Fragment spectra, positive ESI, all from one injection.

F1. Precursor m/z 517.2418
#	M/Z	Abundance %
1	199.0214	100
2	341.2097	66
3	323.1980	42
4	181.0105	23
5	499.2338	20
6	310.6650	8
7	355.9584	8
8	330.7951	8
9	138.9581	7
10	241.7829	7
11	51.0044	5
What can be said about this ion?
Ion C26H38NaO9+, likely [M+Na]+ of C26H38O9; structure open. Estimated probability 0.92. RT = 395 s.
Peak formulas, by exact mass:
  m/z 181.0105 C6H6NaO5+
  m/z 199.0214 C6H8NaO6+
  m/z 323.1980 C20H28NaO2+
  m/z 341.2097 C20H30NaO3+

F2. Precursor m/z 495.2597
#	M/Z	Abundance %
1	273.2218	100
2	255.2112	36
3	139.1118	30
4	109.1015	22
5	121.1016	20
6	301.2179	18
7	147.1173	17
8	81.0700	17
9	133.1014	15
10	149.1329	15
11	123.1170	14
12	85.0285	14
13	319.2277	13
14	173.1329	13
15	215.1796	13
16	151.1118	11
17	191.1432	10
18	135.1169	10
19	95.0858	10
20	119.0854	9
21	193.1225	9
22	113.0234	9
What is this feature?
Ion formula C26H39O9+; adduct and structure open. Estimated probability 0.99. RT = 399 s.
Peak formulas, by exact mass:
  m/z 81.0700 C6H9+
  m/z 85.0285 C4H5O2+
  m/z 95.0858 C7H11+
  m/z 109.1015 C8H13+
  m/z 113.0234 C5H5O3+
  m/z 119.0854 C9H11+
  m/z 121.1016 C9H13+
  m/z 123.1170 C9H15+
  m/z 133.1014 C10H13+
  m/z 135.1169 C10H15+
  m/z 139.1118 C9H15O+
  m/z 147.1173 C11H15+
  m/z 149.1329 C11H17+
  m/z 151.1118 C10H15O+
  m/z 173.1329 C13H17+
  m/z 191.1432 C13H19O+
  m/z 193.1225 C12H17O2+
  m/z 215.1796 C16H23+
  m/z 255.2112 C19H27+
  m/z 273.2218 C19H29O+
  m/z 319.2277 C20H31O3+

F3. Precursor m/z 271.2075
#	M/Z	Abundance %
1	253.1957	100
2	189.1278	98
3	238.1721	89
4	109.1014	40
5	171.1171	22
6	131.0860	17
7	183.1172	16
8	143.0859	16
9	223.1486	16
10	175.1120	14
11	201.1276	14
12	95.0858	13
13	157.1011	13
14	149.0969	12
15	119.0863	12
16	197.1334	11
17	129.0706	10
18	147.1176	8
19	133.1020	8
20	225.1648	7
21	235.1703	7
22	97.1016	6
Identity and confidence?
Ion formula C19H27O+; adduct and structure open. Estimated probability 1.00. RT = 448 s.
Ranked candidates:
  C=C1CCCC2(C)c3ccc(C(C)CO)cc3CCC12 as [M+H]+ (in silico): 0.04
  18-Norabieta-8,11,13-triene-4,15-diol, CC(C)(O)c1ccc2c(c1)CCC1C(C)(O)CCCC21C as [M+H-H2O]+: 0.03
  C=C1CCCC2(C)c3ccc(C(C)(C)O)cc3CCC12 as [M+H]+ (in silico): 0.03
  not listed: 0.90
Peak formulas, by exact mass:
  m/z 95.0858 C7H11+
  m/z 97.1016 C7H13+
  m/z 109.1014 C8H13+
  m/z 119.0863 C9H11+
  m/z 129.0706 C10H9+
  m/z 131.0860 C10H11+
  m/z 133.1020 C10H13+
  m/z 143.0859 C11H11+
  m/z 147.1176 C11H15+
  m/z 149.0969 C10H13O+
  m/z 157.1011 C12H13+
  m/z 171.1171 C13H15+
  m/z 175.1120 C12H15O+
  m/z 183.1172 C14H15+
  m/z 189.1278 C13H17O+
  m/z 197.1334 C15H17+
  m/z 201.1276 C14H17O+
  m/z 223.1486 C17H19+
  m/z 225.1648 C17H21+
  m/z 238.1721 C18H22+•
  m/z 253.1957 C19H25+

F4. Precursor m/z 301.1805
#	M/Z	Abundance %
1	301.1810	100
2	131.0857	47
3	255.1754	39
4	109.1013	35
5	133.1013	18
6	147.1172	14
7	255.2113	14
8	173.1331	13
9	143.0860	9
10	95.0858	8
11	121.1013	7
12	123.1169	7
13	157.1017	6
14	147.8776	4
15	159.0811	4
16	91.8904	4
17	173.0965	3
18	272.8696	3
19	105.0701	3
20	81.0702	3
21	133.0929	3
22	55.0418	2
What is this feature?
Ion formula C19H25O3+; adduct and structure open. Estimated probability 1.00. RT = 461 s.
Peak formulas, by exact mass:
  m/z 81.0702 C6H9+
  m/z 95.0858 C7H11+
  m/z 105.0701 C8H9+
  m/z 109.1013 C8H13+
  m/z 121.1013 C9H13+
  m/z 123.1169 C9H15+
  m/z 131.0857 C10H11+
  m/z 133.1013 C10H13+
  m/z 143.0860 C11H11+
  m/z 147.1172 C11H15+
  m/z 157.1017 C12H13+
  m/z 159.0811 C11H11O+
  m/z 173.0965 C12H13O+
  m/z 173.1331 C13H17+
  m/z 255.1754 C18H23O+
  m/z 301.1810 C19H25O3+ (precursor)

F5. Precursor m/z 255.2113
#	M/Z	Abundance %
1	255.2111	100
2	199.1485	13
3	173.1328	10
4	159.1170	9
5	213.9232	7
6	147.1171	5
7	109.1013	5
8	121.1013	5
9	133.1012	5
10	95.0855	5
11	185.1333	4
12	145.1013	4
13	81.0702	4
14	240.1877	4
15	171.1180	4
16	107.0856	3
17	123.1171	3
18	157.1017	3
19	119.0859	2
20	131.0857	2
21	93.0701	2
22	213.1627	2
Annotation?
Ion formula C19H27+; adduct and structure open. Estimated probability 1.00. RT = 469 s.
Peak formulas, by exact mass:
  m/z 81.0702 C6H9+
  m/z 93.0701 C7H9+
  m/z 95.0855 C7H11+
  m/z 107.0856 C8H11+
  m/z 109.1013 C8H13+
  m/z 119.0859 C9H11+
  m/z 121.1013 C9H13+
  m/z 123.1171 C9H15+
  m/z 131.0857 C10H11+
  m/z 133.1012 C10H13+
  m/z 145.1013 C11H13+
  m/z 147.1171 C11H15+
  m/z 157.1017 C12H13+
  m/z 159.1170 C12H15+
  m/z 171.1180 C13H15+
  m/z 173.1328 C13H17+
  m/z 185.1333 C14H17+
  m/z 199.1485 C15H19+
  m/z 240.1877 C18H24+•
  m/z 255.2111 C19H27+ (precursor)

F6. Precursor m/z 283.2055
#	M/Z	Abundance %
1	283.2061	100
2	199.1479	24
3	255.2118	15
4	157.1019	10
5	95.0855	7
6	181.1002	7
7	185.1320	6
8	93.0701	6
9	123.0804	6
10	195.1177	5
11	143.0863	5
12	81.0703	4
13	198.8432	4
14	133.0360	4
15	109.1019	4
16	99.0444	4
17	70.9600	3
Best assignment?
Ion formula C20H27O+; adduct and structure open. Estimated probability 0.91. RT = 474 s.
Ranked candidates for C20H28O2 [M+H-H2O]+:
  dehydroabietic acid, CC(C)c1ccc2c(c1)CCC1C(C)(C(=O)O)CCCC21C: 0.35
  not listed: 0.65
Peak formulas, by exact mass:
  m/z 81.0703 C6H9+
  m/z 93.0701 C7H9+
  m/z 95.0855 C7H11+
  m/z 109.1019 C8H13+
  m/z 123.0804 C8H11O+
  m/z 143.0863 C11H11+
  m/z 157.1019 C12H13+
  m/z 185.1320 C14H17+
  m/z 195.1177 C15H15+
  m/z 199.1479 C15H19+
  m/z 255.2118 C19H27+
  m/z 283.2061 C20H27O+ (precursor)

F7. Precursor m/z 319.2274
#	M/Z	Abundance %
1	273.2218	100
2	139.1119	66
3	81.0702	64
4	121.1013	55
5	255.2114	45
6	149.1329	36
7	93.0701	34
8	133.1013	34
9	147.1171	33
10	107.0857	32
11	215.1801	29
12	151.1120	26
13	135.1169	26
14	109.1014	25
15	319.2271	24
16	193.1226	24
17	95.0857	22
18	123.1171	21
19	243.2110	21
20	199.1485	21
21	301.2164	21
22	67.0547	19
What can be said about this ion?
Ion formula C20H31O3+; adduct and structure open. Likely class: Prenol lipids. Estimated probability 1.00. RT = 481 s.
Peak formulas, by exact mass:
  m/z 67.0547 C5H7+
  m/z 81.0702 C6H9+
  m/z 93.0701 C7H9+
  m/z 95.0857 C7H11+
  m/z 107.0857 C8H11+
  m/z 109.1014 C8H13+
  m/z 121.1013 C9H13+
  m/z 123.1171 C9H15+
  m/z 133.1013 C10H13+
  m/z 135.1169 C10H15+
  m/z 139.1119 C9H15O+
  m/z 147.1171 C11H15+
  m/z 149.1329 C11H17+
  m/z 151.1120 C10H15O+
  m/z 193.1226 C12H17O2+
  m/z 199.1485 C15H19+
  m/z 215.1801 C16H23+
  m/z 243.2110 C18H27+
  m/z 255.2114 C19H27+
  m/z 273.2218 C19H29O+
  m/z 301.2164 C20H29O2+
  m/z 319.2271 C20H31O3+ (precursor)

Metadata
Sample origin: Mus musculus
MS platform: Q Exactive
Preparation in this study: Microflow LC on a Q Exactive.
Study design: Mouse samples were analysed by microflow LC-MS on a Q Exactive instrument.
Method: microflow LC, Q Exactive
Title: 07192021 samples QE data
